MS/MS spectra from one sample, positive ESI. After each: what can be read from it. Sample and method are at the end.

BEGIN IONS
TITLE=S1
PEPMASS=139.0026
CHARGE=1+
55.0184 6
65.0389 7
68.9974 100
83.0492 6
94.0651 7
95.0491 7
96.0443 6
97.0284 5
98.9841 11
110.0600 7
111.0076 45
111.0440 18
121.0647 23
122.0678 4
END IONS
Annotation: Ion formula C6H3O4+; adduct and structure open. Estimated probability 0.99. Eluted at 0.4 min.
Assigned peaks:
  55.0184: C3H3O+ loss of C3O3
  68.9974: C3HO2+ loss of C3H2O2
  111.0076: C5H3O3+ loss of CO
Chance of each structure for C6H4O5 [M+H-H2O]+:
  4-hydroxy-6-oxopyran-3-carboxylic acid, O=C(O)c1coc(=O)cc1O, p=0.12
  2-hydroxy-6-oxopyran-4-carboxylic acid, O=C(O)c1cc(O)oc(=O)c1, p=0.09
  4-hydroxy-6-oxopyran-2-carboxylic acid, O=C(O)c1cc(O)cc(=O)o1, p=0.08
  something else, p=0.71

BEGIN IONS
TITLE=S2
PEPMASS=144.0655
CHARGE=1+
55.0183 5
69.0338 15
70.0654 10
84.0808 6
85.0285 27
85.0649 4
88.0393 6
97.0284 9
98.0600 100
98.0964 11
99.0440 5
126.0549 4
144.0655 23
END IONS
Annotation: Ion C6H10NO3+, likely [M+H]+ of C6H9NO3; structure open. Estimated probability 0.70. Eluted at 0.4 min.
Assigned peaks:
  55.0183: C3H3O+ loss of C3H7NO2
  69.0338: C4H5O+ loss of C2H5NO2
  70.0654: C4H8N+ loss of C2H2O3
  85.0285: C4H5O2+ loss of C2H5NO
  85.0649: C5H9O+ loss of CHNO2
  88.0393: C3H6NO2+ loss of C3H4O
  97.0284: C5H5O2+ loss of CH5NO
  98.0600: C5H8NO+ loss of CH2O2
  99.0440: C5H7O2+ loss of CH3NO
  126.0549: C6H8NO2+ loss of H2O
  144.0655: C6H10NO3+ precursor

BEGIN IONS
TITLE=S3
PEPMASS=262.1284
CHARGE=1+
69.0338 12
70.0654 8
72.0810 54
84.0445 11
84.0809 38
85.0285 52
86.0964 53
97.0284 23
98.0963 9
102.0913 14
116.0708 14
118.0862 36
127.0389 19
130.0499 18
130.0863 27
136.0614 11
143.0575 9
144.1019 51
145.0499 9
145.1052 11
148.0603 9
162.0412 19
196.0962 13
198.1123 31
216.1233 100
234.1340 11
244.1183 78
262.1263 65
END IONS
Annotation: CAR 4:1;O2, C11H19NO6, [M+H]+; acylcarnitine by its class-specific fragments. Eluted at 0.4 min.
Assigned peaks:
  69.0338: C4H5O+
  70.0654: C4H8N+
  72.0810: C4H10N+
  84.0445: C4H6NO+
  84.0809: C5H10N+
  85.0285: C4H5O2+
  86.0964: C5H12N+
  97.0284: C5H5O2+
  98.0963: C6H12N+
  102.0913: C5H12NO+
  116.0708: C5H10NO2+
  118.0862: C5H12NO2+
  127.0389: C6H7O3+
  130.0499: C5H8NO3+
  130.0863: C6H12NO2+
  136.0614: C4H10NO4+
  144.1019: C7H14NO2+
  145.0499: C6H9O4+
  148.0603: C5H10NO4+
  196.0962: C10H14NO3+ loss of CH6O3
  198.1123: C10H16NO3+ loss of CH2O2 + H2O
  216.1233: C10H18NO4+ loss of CH2O2
  234.1340: C10H20NO5+ loss of CO
  244.1183: C11H18NO5+ loss of H2O
  262.1263: C11H20NO6+ precursor

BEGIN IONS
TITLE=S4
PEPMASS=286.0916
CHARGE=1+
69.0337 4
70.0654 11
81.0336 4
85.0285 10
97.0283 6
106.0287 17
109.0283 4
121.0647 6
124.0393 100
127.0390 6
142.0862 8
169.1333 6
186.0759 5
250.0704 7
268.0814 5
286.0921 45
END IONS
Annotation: Ion formula C12H16NO7+; adduct and structure open. Estimated probability 1.00. Eluted at 0.4 min.
Assigned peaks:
  69.0337: C4H5O+
  70.0654: C4H8N+
  81.0336: C5H5O+
  85.0285: C4H5O2+
  97.0283: C5H5O2+
  106.0287: C6H4NO+
  109.0283: C6H5O2+
  121.0647: C8H9O+
  124.0393: C6H6NO2+
  127.0390: C6H7O3+
  142.0862: C7H12NO2+
  186.0759: C8H12NO4+
  250.0704: C12H12NO5+ loss of 2 H2O
  268.0814: C12H14NO6+ loss of H2O
  286.0921: C12H16NO7+ precursor
Chance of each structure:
  Buchananine, O=C(OCC1OC(O)C(O)C(O)C1O)c1cccnc1 as [M+H]+, p=0.25
  O=CC(O)C(O)C(O)C(O)COC(=O)c1ccncc1 as [M+H]+, p=0.06
  O=CC(O)C(O)C(O)C(O)COC(=O)c1cccnc1 as [M+H]+, p=0.05
  N-Glucosylnicotinate, O=C(O)c1ccc[n+](C2OC(CO)C(O)C(O)C2O)c1 as [M]+, p=0.03
  something else, p=0.61

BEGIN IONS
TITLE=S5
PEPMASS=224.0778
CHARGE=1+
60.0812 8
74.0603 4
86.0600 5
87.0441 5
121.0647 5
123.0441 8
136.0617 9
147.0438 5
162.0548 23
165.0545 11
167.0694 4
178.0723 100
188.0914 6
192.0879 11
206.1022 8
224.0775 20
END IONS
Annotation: Ion C8H10N5O3+, likely [M+H]+ of C8H9N5O3; structure open. Estimated probability 0.90. Eluted at 0.4 min.
Assigned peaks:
  86.0600: C4H8NO+
  87.0441: C4H7O2+
  136.0617: C5H6N5+ loss of C3H4O3
  178.0723: C7H8N5O+ loss of CH2O2
  224.0775: C8H10N5O3+ precursor
Chance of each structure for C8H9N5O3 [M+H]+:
  2-[(6-oxo-1,7-dihydropurin-2-yl)amino]propanoic acid, CC(Nc1nc2nc[nH]c2c(=O)[nH]1)C(=O)O, p=0.15
  3-(6-aminopurin-9-yl)-2-hydroxypropanoic acid, Nc1ncnc2c1ncn2CC(O)C(=O)O, p=0.04
  N2-Carboxyethyl-guanine, O=C(O)CCNc1nc2nc[nH]c2c(=O)[nH]1, p=0.04
  something else, p=0.77

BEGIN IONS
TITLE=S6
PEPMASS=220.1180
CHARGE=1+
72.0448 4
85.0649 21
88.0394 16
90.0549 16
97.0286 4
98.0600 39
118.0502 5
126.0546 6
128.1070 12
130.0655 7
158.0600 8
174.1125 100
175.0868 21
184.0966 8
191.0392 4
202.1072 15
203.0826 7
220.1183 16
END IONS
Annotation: Ion C9H18NO5+, likely [M+H]+ of C9H17NO5; structure open. Estimated probability 0.97. Eluted at 0.4 min.
Assigned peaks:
  72.0448: C3H6NO+
  85.0649: C5H9O+
  88.0394: C3H6NO2+
  90.0549: C3H8NO2+
  97.0286: C5H5O2+
  98.0600: C5H8NO+
  118.0502: C4H8NO3+
  126.0546: C6H8NO2+ loss of C3H10O3
  128.1070: C7H14NO+ loss of C2H4O4
  130.0655: C9H8N+ loss of H10O5
  174.1125: C8H16NO3+ loss of CH2O2
  184.0966: C9H14NO3+ loss of 2 H2O
  202.1072: C9H16NO4+ loss of H2O
  220.1183: C9H18NO5+ precursor

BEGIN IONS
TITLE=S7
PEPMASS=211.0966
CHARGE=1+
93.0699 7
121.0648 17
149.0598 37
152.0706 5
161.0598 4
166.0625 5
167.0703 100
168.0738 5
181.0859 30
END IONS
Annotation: Ion formula C11H15O4+; adduct and structure open. Estimated probability 1.00. Eluted at 0.5 min.
Assigned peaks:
  93.0699: C7H9+
  121.0648: C8H9O+ loss of C3H6O3
  149.0598: C9H9O2+ loss of C2H6O2
  161.0598: C10H9O2+ loss of CH6O2
  167.0703: C9H11O3+ loss of C2H4O
  181.0859: C10H13O3+ loss of CH2O

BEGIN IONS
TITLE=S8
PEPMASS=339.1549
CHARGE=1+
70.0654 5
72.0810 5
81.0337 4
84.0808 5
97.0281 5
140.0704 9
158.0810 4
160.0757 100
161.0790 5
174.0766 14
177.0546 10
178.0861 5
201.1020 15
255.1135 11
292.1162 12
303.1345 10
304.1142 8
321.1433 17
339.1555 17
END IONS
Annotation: Ion C16H23N2O6+, likely [M+H]+ of C16H22N2O6; structure open. Estimated probability 0.95. Eluted at 0.5 min.
Assigned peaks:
  70.0654: C4H8N+
  72.0810: C4H10N+
  81.0337: C5H5O+
  84.0808: C5H10N+
  97.0281: C5H5O2+
  140.0704: C7H10NO2+
  158.0810: C7H12NO3+
  160.0757: C10H10NO+
  174.0766: C7H12NO4+
  177.0546: C10H9O3+
  178.0861: C10H12NO2+
  201.1020: C12H13N2O+
  255.1135: C15H15N2O2+ loss of CH8O4
  303.1345: C16H19N2O4+ loss of 2 H2O
  321.1433: C16H21N2O5+ loss of H2O
  339.1555: C16H23N2O6+ precursor
Chance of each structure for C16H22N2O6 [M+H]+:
  Desoxyfructo-serotonin, O=C(CNCCc1c[nH]c2ccc(O)cc12)C(O)C(O)C(O)CO, p=0.19
  O=CC(NCCc1c[nH]c2ccc(O)cc12)C(O)C(O)C(O)CO (in silico), p=0.12
  Oc1ccc2[nH]cc(CCNCC3(O)OCC(O)C(O)C3O)c2c1, p=0.03
  something else, p=0.66

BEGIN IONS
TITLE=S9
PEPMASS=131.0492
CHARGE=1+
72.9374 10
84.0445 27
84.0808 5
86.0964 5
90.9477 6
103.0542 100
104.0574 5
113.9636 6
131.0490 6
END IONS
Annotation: Ion formula C9H7O+; adduct and structure open. Estimated probability 1.00. Eluted at 0.5 min.
Assigned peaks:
  103.0542: C8H7+ loss of CO
  131.0490: C9H7O+ precursor
Chance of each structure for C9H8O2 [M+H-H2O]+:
  Cinnamic acid, O=C(O)C=Cc1ccccc1, p=0.14
  something else, p=0.86

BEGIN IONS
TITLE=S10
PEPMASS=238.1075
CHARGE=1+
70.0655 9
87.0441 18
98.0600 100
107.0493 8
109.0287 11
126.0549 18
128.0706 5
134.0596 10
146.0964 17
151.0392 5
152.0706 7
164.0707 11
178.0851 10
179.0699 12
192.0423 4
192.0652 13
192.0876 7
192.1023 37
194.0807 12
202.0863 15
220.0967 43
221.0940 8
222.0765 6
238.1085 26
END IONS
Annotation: Ion C12H16NO4+, likely [M+H]+ of C12H15NO4; structure open. Estimated probability 0.96. Eluted at 0.5 min.
Assigned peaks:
  70.0655: C4H8N+
  87.0441: C4H7O2+
  98.0600: C5H8NO+
  107.0493: C7H7O+
  109.0287: C6H5O2+
  126.0549: C6H8NO2+
  128.0706: C6H10NO2+
  134.0596: C8H8NO+
  146.0964: C10H12N+ loss of C2H4O4
  151.0392: C8H7O3+ loss of C4H9NO
  152.0706: C8H10NO2+ loss of C4H6O2
  164.0707: C9H10NO2+ loss of C3H6O2
  179.0699: C10H11O3+ loss of C2H5NO
  192.0652: C10H10NO3+ loss of C2H6O
  192.1023: C11H14NO2+ loss of CH2O2
  194.0807: C10H12NO3+ loss of C2H4O
  202.0863: C12H12NO2+ loss of 2 H2O
  220.0967: C12H14NO3+ loss of H2O
  222.0765: C11H12NO4+ loss of CH4
  238.1085: C12H16NO4+ precursor
Chance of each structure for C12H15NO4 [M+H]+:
  O=C(O)CCCNCC(=O)c1ccc(O)cc1 (in silico), p=0.18
  something else, p=0.82

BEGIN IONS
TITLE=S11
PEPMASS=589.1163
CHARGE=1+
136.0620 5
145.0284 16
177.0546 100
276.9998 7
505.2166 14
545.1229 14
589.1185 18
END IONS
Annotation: Ion C22H30KO16+, likely [M+K]+ of C22H30O16; structure open. Likely class: Organooxygen compounds. This ion alone may not settle the call. Estimated probability 0.90. Eluted at 0.5 min.
Assigned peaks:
  145.0284: C9H5O2+
  177.0546: C10H9O3+
  589.1185: C22H30KO16+ precursor

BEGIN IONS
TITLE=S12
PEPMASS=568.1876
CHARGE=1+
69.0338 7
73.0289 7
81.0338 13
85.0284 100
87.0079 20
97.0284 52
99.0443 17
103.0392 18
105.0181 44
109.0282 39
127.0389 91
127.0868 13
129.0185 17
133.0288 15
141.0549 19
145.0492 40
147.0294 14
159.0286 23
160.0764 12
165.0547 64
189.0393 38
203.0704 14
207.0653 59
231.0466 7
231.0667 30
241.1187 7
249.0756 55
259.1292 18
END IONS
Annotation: Ion C22H34NO16+, likely [M+NH4]+ of C22H30O16; structure open. Estimated probability 0.97. Eluted at 0.5 min.
Assigned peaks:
  69.0338: C4H5O+
  73.0289: C3H5O2+
  81.0338: C5H5O+
  85.0284: C4H5O2+
  87.0079: C3H3O3+
  97.0284: C5H5O2+
  99.0443: C5H7O2+
  103.0392: C4H7O3+
  105.0181: C3H5O4+
  109.0282: C6H5O2+
  127.0389: C6H7O3+
  129.0185: C5H5O4+
  133.0288: C8H5O2+
  141.0549: C7H9O3+
  145.0492: C6H9O4+
  147.0294: C5H7O5+
  159.0286: C6H7O5+
  160.0764: C10H10NO+
  165.0547: C9H9O3+
  189.0393: C7H9O6+
  203.0704: C12H11O3+
  207.0653: C11H11O4+
  249.0756: C13H13O5+

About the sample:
Source given for the study: C57BL/6N
MS platform: Q Exactive
Time: post stress
Method: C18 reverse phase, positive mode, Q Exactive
Latitude and longitude as deposited: 42.06 N, 87.67 W
Extract: methanol-water (1:1)
Material: rodent bedding
Data set: ONR Primary - Stool
Accession: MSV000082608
